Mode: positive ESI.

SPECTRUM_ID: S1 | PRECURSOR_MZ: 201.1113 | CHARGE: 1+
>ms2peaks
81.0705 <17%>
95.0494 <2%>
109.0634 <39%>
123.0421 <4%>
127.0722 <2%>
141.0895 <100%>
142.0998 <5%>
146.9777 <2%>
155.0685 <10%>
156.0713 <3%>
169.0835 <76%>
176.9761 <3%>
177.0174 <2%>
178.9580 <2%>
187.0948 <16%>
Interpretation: C10H17O4+; most likely C10H16O4 as [M+H]+. No structure assigned. Eluted at 274 s.
Structure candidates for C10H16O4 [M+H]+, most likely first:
dimethyl cyclohexanedicarboxylate, COC(=O)C1CCC(C(=O)OC)CC1, p=21%
dimethyl cyclohexane-1,1-dicarboxylate, COC(=O)C1(C(=O)OC)CCCCC1, p=8%
dimethyl (1R,2R)-cyclohexane-1,2-dicarboxylate, COC(=O)C1CCCCC1C(=O)OC, p=4%
dimethyl 3-methylcyclopentane-1,1-dicarboxylate, COC(=O)C1(C(=O)OC)CCC(C)C1, p=4%
other, p=63%

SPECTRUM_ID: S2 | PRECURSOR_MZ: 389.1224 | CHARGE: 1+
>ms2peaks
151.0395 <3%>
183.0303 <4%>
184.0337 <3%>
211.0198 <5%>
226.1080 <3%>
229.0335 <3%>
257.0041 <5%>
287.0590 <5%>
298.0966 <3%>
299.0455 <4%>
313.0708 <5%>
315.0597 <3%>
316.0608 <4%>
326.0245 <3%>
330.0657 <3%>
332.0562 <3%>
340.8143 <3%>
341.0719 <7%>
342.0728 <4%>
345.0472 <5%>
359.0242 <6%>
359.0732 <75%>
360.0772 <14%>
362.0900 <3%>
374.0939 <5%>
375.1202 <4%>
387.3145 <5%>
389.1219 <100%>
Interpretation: C20H21O8+; most likely C20H20O8 as [M+H]+. No structure assigned. Class: Flavonoids. Eluted at 274 s.

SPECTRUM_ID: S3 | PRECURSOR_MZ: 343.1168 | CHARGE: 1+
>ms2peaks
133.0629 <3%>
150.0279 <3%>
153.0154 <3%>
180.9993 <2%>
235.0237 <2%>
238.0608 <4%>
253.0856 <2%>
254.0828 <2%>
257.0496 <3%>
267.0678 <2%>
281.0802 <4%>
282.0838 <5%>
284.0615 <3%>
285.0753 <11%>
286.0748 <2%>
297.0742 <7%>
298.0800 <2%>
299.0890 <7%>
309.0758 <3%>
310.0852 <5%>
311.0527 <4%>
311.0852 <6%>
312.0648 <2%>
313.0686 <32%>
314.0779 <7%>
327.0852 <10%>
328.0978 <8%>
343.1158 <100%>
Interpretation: C19H18O6, [M+H]+: Scutellarein tetramethyl ether or an isomer (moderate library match). COc1ccc(-c2cc(=O)c3c(OC)c(OC)c(OC)cc3o2)cc1. Belongs to Flavonoids. Eluted at 315 s.

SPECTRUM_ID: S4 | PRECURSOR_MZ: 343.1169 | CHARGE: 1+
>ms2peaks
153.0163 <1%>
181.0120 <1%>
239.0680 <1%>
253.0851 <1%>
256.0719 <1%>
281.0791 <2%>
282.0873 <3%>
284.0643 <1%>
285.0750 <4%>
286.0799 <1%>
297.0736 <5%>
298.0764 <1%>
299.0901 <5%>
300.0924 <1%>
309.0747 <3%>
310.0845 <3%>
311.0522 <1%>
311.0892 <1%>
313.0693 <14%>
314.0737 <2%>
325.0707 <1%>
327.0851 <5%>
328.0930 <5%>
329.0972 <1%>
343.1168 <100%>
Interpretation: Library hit: Scutellarein tetramethyl ether; C19H18O6; [M+H]+; COc1ccc(-c2cc(=O)c3c(OC)c(OC)c(OC)cc3o2)cc1. Belongs to Phenylpropanoids and polyketides > Flavonoids. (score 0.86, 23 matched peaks). Eluted at 317 s.

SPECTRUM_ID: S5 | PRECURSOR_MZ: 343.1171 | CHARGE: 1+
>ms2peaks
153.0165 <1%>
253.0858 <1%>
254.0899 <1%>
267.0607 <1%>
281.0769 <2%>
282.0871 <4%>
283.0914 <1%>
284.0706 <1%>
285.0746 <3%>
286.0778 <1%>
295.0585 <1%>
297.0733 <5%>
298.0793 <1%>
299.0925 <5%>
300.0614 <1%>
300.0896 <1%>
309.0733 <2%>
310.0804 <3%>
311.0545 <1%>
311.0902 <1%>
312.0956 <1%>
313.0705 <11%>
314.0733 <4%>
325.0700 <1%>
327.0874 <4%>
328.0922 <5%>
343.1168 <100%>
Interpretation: C19H18O6, [M+H]+: Scutellarein tetramethyl ether or an isomer (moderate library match). COc1ccc(-c2cc(=O)c3c(OC)c(OC)c(OC)cc3o2)cc1 The spectrum does not separate it from 7,3',4',5'-tetramethoxyflavone (COc1ccc2c(=O)cc(-c3cc(OC)c(OC)c(OC)c3)oc2c1). (Phenylpropanoids and polyketides / Flavonoids). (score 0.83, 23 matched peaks). Eluted at 318 s.

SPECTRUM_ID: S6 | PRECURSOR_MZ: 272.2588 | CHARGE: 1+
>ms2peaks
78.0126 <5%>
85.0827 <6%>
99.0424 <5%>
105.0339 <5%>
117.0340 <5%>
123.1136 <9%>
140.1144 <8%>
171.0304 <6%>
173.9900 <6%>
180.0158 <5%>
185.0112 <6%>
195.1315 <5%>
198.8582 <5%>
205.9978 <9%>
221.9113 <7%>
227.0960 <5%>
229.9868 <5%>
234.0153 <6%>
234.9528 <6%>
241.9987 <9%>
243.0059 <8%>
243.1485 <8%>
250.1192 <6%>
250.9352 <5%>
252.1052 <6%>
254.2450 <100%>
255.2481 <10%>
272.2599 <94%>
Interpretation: Ion formula C16H34NO2+; adduct and structure open. Eluted at 330 s.

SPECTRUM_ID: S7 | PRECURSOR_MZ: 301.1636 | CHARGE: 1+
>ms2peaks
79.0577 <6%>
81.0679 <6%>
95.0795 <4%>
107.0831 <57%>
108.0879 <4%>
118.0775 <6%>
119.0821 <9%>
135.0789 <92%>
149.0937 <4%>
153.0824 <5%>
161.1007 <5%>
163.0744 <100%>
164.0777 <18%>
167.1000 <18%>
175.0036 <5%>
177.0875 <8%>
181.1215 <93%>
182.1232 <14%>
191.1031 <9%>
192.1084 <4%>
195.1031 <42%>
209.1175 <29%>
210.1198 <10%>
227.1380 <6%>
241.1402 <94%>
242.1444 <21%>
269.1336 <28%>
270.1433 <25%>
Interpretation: Ion formula C15H25O6+; adduct and structure open. Another ion of the same compound would help confirm this. Eluted at 340 s.

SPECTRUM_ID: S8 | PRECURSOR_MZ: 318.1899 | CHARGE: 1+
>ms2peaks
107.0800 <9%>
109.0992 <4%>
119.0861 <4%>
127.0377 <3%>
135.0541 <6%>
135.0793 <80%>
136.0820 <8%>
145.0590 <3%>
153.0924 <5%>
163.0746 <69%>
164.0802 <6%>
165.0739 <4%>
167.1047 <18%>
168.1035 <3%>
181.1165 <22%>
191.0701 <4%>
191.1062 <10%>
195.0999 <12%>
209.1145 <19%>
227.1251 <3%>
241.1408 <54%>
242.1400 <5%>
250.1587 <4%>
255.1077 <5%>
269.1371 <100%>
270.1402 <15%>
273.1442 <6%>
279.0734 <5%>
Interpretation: C15H28NO6+; most likely C15H24O6 as [M+NH4]+. No structure assigned. Eluted at 340 s.

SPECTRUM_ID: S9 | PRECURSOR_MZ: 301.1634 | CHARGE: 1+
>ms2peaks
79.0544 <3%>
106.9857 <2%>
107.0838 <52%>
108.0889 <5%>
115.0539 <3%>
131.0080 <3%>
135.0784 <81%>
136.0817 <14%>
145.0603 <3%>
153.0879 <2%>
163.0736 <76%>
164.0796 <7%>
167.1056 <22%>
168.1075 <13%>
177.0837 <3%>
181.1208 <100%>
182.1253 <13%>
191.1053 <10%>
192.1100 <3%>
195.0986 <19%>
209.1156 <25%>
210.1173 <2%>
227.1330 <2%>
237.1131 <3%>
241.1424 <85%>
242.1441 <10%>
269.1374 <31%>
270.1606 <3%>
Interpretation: C15H25O6+; most likely C15H24O6 as [M+H]+. No structure assigned. Eluted at 342 s.

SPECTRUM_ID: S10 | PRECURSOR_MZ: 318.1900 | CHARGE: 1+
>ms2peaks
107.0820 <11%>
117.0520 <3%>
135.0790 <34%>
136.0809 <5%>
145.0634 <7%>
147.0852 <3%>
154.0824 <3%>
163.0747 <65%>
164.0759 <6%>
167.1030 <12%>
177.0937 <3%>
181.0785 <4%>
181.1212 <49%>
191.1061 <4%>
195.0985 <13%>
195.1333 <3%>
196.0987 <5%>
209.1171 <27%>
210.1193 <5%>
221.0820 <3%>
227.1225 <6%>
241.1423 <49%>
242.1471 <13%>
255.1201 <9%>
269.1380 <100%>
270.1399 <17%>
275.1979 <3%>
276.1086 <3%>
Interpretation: C15H28NO6+; most likely C15H24O6 as [M+NH4]+. No structure assigned. Eluted at 342 s.

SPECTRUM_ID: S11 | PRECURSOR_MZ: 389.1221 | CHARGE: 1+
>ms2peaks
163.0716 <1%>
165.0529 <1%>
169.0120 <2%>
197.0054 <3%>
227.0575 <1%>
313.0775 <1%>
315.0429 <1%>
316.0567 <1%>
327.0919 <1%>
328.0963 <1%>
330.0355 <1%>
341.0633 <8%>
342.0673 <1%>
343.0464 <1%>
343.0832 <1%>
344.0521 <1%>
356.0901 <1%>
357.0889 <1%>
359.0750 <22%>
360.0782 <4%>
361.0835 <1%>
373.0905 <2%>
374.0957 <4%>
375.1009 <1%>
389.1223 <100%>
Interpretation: Putatively 5-Demethylnobiletin (C20H20O8, [M+H]+): COc1ccc(-c2cc(=O)c3c(O)c(OC)c(OC)c(OC)c3o2)cc1OC. Compound class: Phenylpropanoids and polyketides > Flavonoids. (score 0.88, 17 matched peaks). Eluted at 361 s.

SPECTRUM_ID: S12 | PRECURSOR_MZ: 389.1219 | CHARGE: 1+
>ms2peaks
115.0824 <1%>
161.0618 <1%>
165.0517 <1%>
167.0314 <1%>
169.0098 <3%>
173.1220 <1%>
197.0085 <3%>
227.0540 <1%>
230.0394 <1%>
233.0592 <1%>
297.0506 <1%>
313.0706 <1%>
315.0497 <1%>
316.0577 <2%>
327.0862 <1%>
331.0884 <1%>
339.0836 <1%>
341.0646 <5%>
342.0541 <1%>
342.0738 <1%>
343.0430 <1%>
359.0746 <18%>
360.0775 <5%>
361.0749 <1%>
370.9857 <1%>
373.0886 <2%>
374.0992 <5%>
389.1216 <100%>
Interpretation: [M+H]+ of C20H20O8. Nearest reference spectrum 5-Demethylnobiletin, COc1ccc(-c2cc(=O)c3c(O)c(OC)c(OC)c(OC)c3o2)cc1OC; the fit is partial, so an isomer is as likely. (Phenylpropanoids and polyketides > Flavonoids). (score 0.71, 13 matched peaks). Eluted at 363 s.

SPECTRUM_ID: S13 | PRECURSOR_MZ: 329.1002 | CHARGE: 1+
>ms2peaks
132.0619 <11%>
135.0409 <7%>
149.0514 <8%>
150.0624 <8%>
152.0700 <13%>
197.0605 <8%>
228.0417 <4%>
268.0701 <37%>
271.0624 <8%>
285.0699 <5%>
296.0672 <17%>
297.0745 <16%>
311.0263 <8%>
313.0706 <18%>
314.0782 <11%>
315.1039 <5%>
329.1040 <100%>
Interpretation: C18H17O6+; most likely C18H16O6 as [M+H]+. No structure assigned. Class: Flavonoids. Eluted at 367 s.
Structure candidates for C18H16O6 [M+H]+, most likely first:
COc1ccc2c(=O)c(O)c(-c3ccc(OC)c(OC)c3)oc2c1, p=6%
COc1c(-c2ccc(O)c(C)c2)oc2cc(CO)cc(O)c2c1=O, p=5%
2-(2,3-dimethoxyphenyl)-3-hydroxy-5-methoxychromen-4-one, COc1cccc(-c2oc3cccc(OC)c3c(=O)c2O)c1OC, p=5%
other, p=84%

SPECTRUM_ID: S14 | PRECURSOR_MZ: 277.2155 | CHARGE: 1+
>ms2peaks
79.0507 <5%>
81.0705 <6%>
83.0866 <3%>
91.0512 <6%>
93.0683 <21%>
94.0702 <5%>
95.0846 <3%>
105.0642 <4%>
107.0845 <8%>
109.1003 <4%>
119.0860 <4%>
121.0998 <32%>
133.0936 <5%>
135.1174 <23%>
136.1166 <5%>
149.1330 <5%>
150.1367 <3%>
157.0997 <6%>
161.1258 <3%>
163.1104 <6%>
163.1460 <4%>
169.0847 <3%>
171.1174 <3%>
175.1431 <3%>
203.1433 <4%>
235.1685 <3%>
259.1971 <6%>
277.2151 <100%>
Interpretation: Ion formula C18H29O2+; adduct and structure open. Eluted at 411 s.

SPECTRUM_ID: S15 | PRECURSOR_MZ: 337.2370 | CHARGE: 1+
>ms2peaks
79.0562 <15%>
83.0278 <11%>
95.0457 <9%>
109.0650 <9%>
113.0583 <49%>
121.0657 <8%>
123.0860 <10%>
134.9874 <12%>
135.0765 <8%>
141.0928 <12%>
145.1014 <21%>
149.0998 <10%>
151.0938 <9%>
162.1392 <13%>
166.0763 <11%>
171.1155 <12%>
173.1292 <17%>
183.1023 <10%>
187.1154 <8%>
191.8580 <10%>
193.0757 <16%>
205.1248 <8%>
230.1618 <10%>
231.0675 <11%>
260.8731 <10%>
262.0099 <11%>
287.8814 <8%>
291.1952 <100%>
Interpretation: Ion formula C20H33O4+; adduct and structure open. Eluted at 431 s.

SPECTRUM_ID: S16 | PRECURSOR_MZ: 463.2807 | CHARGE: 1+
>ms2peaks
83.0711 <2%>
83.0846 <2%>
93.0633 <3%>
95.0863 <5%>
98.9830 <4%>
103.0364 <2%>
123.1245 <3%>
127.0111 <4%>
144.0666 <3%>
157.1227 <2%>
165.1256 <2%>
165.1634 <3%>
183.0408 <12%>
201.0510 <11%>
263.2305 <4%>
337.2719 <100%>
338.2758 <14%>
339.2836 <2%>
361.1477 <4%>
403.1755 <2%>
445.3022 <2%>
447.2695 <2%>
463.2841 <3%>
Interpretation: C23H44O7P+; most likely C23H43O7P as [M+H]+. No structure assigned. Class: Glycerophospholipids. Eluted at 478 s.
Structure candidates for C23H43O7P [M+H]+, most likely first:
CCCCCC=CCC=CCCCCCCCC(=O)OCC(O)COP(=O)(O)OCC, p=50%
CCCCCC=CCC=CCCCCCCCC(=O)OCC(O)COP(=O)(OC)OC (in silico), p=4%
CCCCCC=CCC=CCCCCCCCC(=O)OC(CO)COP(=O)(O)OCC (in silico), p=3%
other, p=43%

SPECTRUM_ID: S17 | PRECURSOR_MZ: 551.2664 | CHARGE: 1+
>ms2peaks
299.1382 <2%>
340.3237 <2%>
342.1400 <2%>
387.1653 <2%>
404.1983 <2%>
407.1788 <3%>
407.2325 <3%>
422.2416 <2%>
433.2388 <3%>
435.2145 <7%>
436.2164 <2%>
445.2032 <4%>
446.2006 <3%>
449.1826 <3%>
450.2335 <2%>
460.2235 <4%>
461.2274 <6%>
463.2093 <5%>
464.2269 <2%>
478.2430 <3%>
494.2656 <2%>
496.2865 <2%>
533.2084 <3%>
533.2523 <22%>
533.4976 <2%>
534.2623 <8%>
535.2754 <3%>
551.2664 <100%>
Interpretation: Formula C31H31FN8O ([M+H]+), rings plus double bonds: 20. No structure assigned. Eluted at 571 s.

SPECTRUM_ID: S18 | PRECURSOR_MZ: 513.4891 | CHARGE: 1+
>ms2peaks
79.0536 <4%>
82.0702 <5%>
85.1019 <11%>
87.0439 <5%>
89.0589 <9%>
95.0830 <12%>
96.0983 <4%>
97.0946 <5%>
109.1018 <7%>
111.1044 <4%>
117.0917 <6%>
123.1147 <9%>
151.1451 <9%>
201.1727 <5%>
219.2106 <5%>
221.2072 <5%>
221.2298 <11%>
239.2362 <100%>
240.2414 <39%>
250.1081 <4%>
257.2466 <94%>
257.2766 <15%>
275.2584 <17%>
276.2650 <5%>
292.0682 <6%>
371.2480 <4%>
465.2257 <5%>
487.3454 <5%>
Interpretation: Ion formula C32H65O4+; adduct and structure open. Eluted at 608 s.

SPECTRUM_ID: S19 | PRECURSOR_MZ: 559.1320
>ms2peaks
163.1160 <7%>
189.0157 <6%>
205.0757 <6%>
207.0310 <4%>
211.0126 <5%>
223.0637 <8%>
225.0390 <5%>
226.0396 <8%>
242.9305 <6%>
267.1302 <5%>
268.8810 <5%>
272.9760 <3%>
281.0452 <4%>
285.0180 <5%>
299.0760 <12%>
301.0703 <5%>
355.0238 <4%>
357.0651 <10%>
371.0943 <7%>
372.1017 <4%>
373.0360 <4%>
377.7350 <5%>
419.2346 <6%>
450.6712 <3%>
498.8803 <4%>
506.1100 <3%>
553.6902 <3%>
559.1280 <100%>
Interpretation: No confident match or formula. Eluted at 620 s.

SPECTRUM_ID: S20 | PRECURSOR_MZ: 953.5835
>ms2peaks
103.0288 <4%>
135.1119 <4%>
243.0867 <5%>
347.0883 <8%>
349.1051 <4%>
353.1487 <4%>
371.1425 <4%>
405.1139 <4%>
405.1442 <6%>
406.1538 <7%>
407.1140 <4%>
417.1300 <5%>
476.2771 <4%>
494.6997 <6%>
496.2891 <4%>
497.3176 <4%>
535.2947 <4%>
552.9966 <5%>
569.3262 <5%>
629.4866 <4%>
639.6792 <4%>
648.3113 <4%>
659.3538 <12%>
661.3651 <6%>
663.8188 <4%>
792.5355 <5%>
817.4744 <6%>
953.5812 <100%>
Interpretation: Unassigned. Eluted at 632 s.

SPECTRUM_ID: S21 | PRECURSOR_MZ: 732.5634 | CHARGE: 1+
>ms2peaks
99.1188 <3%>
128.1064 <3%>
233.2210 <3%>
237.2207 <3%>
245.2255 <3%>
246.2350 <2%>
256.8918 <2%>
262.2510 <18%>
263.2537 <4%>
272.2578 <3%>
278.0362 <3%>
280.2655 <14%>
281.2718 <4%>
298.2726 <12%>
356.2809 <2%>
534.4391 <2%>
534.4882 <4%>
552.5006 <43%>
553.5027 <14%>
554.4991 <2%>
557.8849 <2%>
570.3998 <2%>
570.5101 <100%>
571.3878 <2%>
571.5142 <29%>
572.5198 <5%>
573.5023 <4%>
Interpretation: C40H78NO10+; most likely C40H77NO10 as [M+H]+. No structure assigned. Class: Sphingolipids. Eluted at 673 s.

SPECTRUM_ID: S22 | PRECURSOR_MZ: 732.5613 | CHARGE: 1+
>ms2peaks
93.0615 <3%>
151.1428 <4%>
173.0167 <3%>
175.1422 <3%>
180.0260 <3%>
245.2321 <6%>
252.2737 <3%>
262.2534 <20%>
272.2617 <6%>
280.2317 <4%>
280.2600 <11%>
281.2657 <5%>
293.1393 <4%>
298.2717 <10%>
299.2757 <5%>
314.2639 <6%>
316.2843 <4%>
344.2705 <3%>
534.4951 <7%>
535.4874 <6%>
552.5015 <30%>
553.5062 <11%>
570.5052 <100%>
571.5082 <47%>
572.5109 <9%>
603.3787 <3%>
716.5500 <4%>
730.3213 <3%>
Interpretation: C40H78NO10+; most likely C40H77NO10 as [M+H]+. No structure assigned. Class: Sphingolipids. Eluted at 673 s.

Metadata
Sample origin: Citrus sinensis
MS platform: maXis 4G
Strain: Valencia orange
Material: leaf
Extract: ethanol
Dataset: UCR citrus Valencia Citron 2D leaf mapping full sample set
